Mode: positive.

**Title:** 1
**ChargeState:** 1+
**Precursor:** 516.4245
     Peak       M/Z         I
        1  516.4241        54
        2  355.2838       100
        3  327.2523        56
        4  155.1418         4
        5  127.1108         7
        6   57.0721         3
C29H58NO6+; most likely C29H54O6 as [M+NH4]+. No structure assigned. Class: Glycerolipids. RT 178 s.
Fragment ions: 516.4241 precursor; 355.2838 C21H39O4+; 327.2523 C19H35O4+; 127.1108 C8H15O+

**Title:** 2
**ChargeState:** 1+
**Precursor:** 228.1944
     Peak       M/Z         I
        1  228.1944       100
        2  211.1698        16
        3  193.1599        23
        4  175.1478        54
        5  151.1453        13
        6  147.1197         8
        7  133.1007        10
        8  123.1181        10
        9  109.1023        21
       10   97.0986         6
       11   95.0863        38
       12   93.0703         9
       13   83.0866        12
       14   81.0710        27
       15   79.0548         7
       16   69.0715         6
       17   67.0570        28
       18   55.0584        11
Ion formula C13H26NO2+; adduct and structure open. RT 183 s.
Fragment ions: 228.1944 precursor; 211.1698 C13H23O2+ loss of NH3; 193.1599 C13H21O+ loss of H2O + NH3; 175.1478 C13H19+ loss of 2 H2O + NH3; 133.1007 C10H13+ loss of C3H13NO2; 123.1181 C9H15+; 109.1023 C8H13+; 95.0863 C7H11+; 93.0703 C7H9+; 83.0866 C6H11+; 81.0710 C6H9+; 79.0548 C6H7+

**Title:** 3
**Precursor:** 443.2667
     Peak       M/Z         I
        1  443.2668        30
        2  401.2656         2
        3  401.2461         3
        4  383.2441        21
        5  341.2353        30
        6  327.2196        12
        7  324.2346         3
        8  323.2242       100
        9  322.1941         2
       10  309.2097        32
Unknown. RT 194 s.

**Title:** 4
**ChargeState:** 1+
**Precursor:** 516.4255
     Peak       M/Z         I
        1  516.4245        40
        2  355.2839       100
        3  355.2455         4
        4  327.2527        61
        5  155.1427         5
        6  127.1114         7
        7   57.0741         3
C29H58NO6+; most likely C29H54O6 as [M+NH4]+. No structure assigned. RT 210 s.
Fragment ions: 516.4245 precursor; 355.2839 C21H39O4+; 327.2527 C19H35O4+; 155.1427 C10H19O+; 127.1114 C8H15O+

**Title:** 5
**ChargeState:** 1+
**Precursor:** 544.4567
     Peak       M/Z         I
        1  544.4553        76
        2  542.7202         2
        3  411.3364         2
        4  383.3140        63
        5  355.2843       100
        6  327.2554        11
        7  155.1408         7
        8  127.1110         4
C31H62NO6+; most likely C31H58O6 as [M+NH4]+. No structure assigned. Class: Glycerolipids. RT 210 s.
Fragment ions: 544.4553 precursor; 383.3140 C23H43O4+; 355.2843 C21H39O4+; 327.2554 C19H35O4+; 127.1110 C8H15O+

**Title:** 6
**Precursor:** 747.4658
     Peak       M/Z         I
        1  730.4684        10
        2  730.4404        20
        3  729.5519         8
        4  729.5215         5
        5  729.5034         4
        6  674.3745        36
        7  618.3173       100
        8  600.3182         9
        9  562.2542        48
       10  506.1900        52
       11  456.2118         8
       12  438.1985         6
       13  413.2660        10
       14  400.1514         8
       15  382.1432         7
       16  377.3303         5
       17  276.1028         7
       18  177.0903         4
Not annotated. RT 213 s.

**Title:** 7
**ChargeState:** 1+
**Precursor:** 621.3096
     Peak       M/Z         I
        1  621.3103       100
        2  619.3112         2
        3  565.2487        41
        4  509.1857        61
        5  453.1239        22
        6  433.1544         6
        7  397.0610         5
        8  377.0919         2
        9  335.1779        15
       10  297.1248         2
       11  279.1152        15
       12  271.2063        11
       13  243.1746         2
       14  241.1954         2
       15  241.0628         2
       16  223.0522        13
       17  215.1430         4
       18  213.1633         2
C33H51O7P2+; most likely C33H50O7P2 as [M+H]+. No structure assigned. RT 284 s.
Possible structures for C33H50O7P2 [M+H]+ (probability): CC(C)(C)c1ccc(OP2OCC3(CO2)COP(=O)(Oc2ccc(C(C)(C)C)cc2C(C)(C)C)OC3)c(C(C)(C)C)c1: 0.30; CC(C)(C)c1ccc(OP2(=O)OCC3(CO2)COP(=O)(c2ccc(C(C)(C)C)cc2C(C)(C)C)OC3)c(C(C)(C)C)c1 (in silico): 0.04; none of these: 0.66
Fragment ions: 621.3103 precursor; 565.2487 C29H43O7P2+ loss of C4H8; 509.1857 C25H35O7P2+; 453.1239 C21H27O7P2+; 433.1544 C19H31O7P2+; 397.0610 C17H19O7P2+; 271.2063 C19H27O+; 223.0522 C11H12O3P+; 215.1430 C15H19O+

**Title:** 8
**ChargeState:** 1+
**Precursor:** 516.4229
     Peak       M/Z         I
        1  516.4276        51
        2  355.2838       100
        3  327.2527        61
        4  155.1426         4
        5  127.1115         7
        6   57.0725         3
C29H58NO6+; most likely C29H54O6 as [M+NH4]+. No structure assigned. Class: Glycerolipids. RT 329 s.
Fragment ions: 516.4276 precursor; 355.2838 C21H39O4+; 327.2527 C19H35O4+; 155.1426 C10H19O+; 127.1115 C8H15O+

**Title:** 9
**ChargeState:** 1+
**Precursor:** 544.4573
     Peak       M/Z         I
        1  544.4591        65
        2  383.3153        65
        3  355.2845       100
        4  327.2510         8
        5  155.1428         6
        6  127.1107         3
C31H62NO6+; most likely C31H58O6 as [M+NH4]+. No structure assigned. RT 339 s.
Fragment ions: 544.4591 precursor; 383.3153 C23H43O4+; 355.2845 C21H39O4+; 327.2510 C19H35O4+; 155.1428 C10H19O+

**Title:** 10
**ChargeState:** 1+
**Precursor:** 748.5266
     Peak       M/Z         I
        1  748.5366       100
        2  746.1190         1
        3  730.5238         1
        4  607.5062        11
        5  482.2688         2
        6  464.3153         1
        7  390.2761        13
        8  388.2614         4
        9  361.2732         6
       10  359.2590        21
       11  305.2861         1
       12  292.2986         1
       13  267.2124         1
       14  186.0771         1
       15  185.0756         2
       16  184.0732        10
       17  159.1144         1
Ion formula C43H75NO7P+; adduct and structure open. RT 383 s.
Fragment ions: 748.5366 precursor; 482.2688 C25H41NO6P+; 390.2761 C20H41NO4P+; 361.2732 C23H37O3+; 359.2590 C23H35O3+; 184.0732 C5H15NO4P+

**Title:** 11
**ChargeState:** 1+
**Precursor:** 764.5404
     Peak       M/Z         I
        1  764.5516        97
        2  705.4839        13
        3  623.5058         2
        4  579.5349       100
Level 3: PS 34:0 | C40H78NO10P | [M+H]+. RT 389 s.
Fragment ions: 764.5516 precursor; 579.5349 C37H71O4+

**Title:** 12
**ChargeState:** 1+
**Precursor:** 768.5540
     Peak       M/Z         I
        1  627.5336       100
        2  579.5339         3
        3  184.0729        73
Ion formula C43H79NO8P+; adduct and structure open. RT 406 s.
Fragment ions: 627.5336 C41H71O4+; 184.0729 C5H15NO4P+

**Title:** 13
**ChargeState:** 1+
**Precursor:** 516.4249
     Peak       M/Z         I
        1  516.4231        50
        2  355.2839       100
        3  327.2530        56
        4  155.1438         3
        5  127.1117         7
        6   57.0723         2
C29H58NO6+; most likely C29H54O6 as [M+NH4]+. No structure assigned. Class: Glycerolipids. RT 443 s.
Fragment ions: 516.4231 precursor; 355.2839 C21H39O4+; 327.2530 C19H35O4+; 127.1117 C8H15O+

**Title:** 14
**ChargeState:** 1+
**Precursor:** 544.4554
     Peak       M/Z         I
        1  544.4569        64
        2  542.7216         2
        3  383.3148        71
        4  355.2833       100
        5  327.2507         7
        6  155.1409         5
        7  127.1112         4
C31H62NO6+; most likely C31H58O6 as [M+NH4]+. No structure assigned. RT 469 s.
Fragment ions: 544.4569 precursor; 383.3148 C23H43O4+; 355.2833 C21H39O4+

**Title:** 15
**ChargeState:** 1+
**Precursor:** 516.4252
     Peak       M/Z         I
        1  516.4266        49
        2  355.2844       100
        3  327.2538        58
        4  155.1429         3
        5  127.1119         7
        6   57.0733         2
C29H58NO6+; most likely C29H54O6 as [M+NH4]+. No structure assigned. RT 505 s.
Fragment ions: 516.4266 precursor; 355.2844 C21H39O4+; 327.2538 C19H35O4+; 127.1119 C8H15O+

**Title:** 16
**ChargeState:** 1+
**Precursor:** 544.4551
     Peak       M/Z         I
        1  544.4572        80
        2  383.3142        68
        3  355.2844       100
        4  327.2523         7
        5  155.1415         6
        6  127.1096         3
C31H62NO6+; most likely C31H58O6 as [M+NH4]+. No structure assigned. RT 507 s.
Fragment ions: 544.4572 precursor; 383.3142 C23H43O4+; 355.2844 C21H39O4+; 327.2523 C19H35O4+

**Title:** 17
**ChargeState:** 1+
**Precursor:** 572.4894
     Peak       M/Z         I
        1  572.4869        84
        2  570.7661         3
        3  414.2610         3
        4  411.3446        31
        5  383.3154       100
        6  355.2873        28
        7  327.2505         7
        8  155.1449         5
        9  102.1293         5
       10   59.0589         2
[M+NH4]+ of TG 30:0, C33H62O6 (rule-based lipid annotation). RT 508 s.
Fragment ions: 572.4869 precursor; 411.3446 C25H47O4+; 383.3154 C23H43O4+; 355.2873 C21H39O4+

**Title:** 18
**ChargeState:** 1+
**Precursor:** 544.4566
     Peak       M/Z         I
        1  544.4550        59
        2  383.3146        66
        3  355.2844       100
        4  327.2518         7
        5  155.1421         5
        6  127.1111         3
C31H62NO6+; most likely C31H58O6 as [M+NH4]+. No structure assigned. RT 518 s.
Fragment ions: 544.4550 precursor; 383.3146 C23H43O4+; 355.2844 C21H39O4+; 327.2518 C19H35O4+; 155.1421 C10H19O+

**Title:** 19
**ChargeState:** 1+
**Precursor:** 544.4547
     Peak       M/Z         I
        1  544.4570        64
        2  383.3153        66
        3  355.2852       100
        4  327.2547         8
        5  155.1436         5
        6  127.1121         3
C31H62NO6+; most likely C31H58O6 as [M+NH4]+. No structure assigned. RT 528 s.
Fragment ions: 544.4570 precursor; 383.3153 C23H43O4+; 355.2852 C21H39O4+; 327.2547 C19H35O4+; 155.1436 C10H19O+

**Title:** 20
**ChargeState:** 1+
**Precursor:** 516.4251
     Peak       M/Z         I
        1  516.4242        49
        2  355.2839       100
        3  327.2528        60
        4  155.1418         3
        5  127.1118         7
C29H58NO6+; most likely C29H54O6 as [M+NH4]+. No structure assigned. RT 535 s.
Fragment ions: 516.4242 precursor; 355.2839 C21H39O4+; 327.2528 C19H35O4+; 127.1118 C8H15O+

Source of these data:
Method: positive mode
Run type: pooled QC
Project: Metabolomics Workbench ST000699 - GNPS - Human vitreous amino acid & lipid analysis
